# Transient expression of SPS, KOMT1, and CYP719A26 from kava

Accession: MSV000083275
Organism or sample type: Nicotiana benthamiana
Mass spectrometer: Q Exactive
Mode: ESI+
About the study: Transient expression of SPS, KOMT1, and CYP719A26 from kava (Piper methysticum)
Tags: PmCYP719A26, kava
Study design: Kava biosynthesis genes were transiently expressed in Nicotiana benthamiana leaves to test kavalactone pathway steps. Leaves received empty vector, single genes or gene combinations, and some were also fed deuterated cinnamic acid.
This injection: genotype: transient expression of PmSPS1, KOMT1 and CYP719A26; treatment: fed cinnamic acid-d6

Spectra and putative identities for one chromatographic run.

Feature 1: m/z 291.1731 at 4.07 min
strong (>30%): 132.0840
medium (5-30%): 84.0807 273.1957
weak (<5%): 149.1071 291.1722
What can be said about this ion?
Ion C13H27N2O3S+, likely [M+H]+ of C13H26N2O3S; structure open.
Assigned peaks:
84.0807 C5H10N+
132.0840 C6H14NS+
291.1722 precursor

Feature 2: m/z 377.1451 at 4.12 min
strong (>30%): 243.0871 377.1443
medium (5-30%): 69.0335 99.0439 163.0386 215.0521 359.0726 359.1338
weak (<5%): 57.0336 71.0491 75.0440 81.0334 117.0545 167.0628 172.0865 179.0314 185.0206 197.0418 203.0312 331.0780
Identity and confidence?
Formula C17H20N4O6, ion [M+H]+. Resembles Riboflavin (Cc1cc2nc3c(=O)[nH]c(=O)nc-3n(CC(O)C(O)C(O)CO)c2cc1C) but not peak for peak; possibly an isomer.
Assigned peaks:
57.0336 C3H5O+
69.0335 C4H5O+
71.0491 C4H7O+
75.0440 C3H7O2+
81.0334 C5H5O+
99.0439 C5H7O2+
117.0545 C5H9O3+
172.0865 C10H10N3+
243.0871 C12H11N4O2+
359.1338 C17H19N4O5+ loss of H2O
377.1443 precursor

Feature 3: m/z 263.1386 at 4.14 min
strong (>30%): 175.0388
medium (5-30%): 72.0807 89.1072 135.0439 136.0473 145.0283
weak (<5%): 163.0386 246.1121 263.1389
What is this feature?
Ion formula C14H19N2O3+; adduct and structure open.
Assigned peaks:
72.0807 C4H10N+
89.1072 C4H13N2+
135.0439 C8H7O2+
145.0283 C9H5O2+
175.0388 C10H7O3+ loss of C4H12N2
246.1121 C14H16NO3+ loss of NH3
263.1389 precursor

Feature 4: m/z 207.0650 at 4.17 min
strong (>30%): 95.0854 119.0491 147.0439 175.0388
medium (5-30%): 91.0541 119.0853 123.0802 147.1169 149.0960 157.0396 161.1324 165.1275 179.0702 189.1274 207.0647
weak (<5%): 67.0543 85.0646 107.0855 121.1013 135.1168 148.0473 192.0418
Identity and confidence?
Ion formula C11H11O4+; adduct and structure open.
Assigned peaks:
91.0541 C7H7+
119.0491 C8H7O+ loss of C3H4O3
119.0853 C9H11+ loss of C2O4
123.0802 C8H11O+ loss of C3O3
147.0439 C9H7O2+ loss of C2H4O2
175.0388 C10H7O3+ loss of CH4O
179.0702 C10H11O3+ loss of CO
207.0647 precursor

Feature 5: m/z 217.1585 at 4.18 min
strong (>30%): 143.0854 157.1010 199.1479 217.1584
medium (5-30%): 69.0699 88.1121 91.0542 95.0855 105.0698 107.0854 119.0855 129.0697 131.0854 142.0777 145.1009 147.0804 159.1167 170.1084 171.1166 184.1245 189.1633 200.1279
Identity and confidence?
Ion formula C15H21O+; adduct and structure open.
Assigned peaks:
69.0699 C5H9+
91.0542 C7H7+
95.0855 C7H11+
105.0698 C8H9+
107.0854 C8H11+
119.0855 C9H11+ loss of C6H10O
129.0697 C10H9+ loss of C5H12O
131.0854 C10H11+ loss of C5H10O
142.0777 C11H10+•
143.0854 C11H11+ loss of C4H10O
145.1009 C11H13+ loss of C4H8O
147.0804 C10H11O+ loss of C5H10
157.1010 C12H13+ loss of C3H8O
159.1167 C12H15+ loss of C3H6O
171.1166 C13H15+ loss of C2H6O
189.1633 C14H21+ loss of CO
199.1479 C15H19+ loss of H2O
217.1584 precursor

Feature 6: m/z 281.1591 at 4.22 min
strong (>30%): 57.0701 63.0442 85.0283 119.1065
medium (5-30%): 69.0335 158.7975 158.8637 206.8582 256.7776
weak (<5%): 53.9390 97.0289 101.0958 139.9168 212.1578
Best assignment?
Ion C12H25O7+, likely [M+H]+ of C12H24O7; structure open. Likely class: Organooxygen compounds.
Assigned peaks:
57.0701 C4H9+
63.0442 C2H7O2+
69.0335 C4H5O+
85.0283 C4H5O2+
97.0289 C5H5O2+
101.0958 C6H13O+
119.1065 C6H15O2+
Ranked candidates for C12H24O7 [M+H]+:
0.22 2-(2-butoxyethoxy)-6-(hydroxymethyl)oxane-3,4,5-triol, CCCCOCCOC1OC(CO)C(O)C(O)C1O (in silico)
0.78 none of these

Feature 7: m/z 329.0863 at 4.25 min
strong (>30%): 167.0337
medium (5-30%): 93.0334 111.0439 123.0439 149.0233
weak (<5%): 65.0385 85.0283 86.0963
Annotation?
Ion C14H17O9+, likely [M+H]+ of C14H16O9; structure open. Likely class: Organooxygen compounds.
Assigned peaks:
85.0283 C4H5O2+
93.0334 C6H5O+
111.0439 C6H7O2+
123.0439 C7H7O2+
149.0233 C8H5O3+
167.0337 C8H7O4+
Ranked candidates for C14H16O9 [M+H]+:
0.13 O=C(OC1OC(CO)C(O)C(O)C1O)c1ccc2c(c1)OCO2 (in silico)
0.87 none of these

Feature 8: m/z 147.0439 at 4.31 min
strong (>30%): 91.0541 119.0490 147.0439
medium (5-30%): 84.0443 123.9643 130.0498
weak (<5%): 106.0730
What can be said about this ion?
Ion formula C9H7O2+; adduct and structure open.
Assigned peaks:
91.0541 C7H7+ loss of C2O2
119.0490 C8H7O+ loss of CO
147.0439 precursor
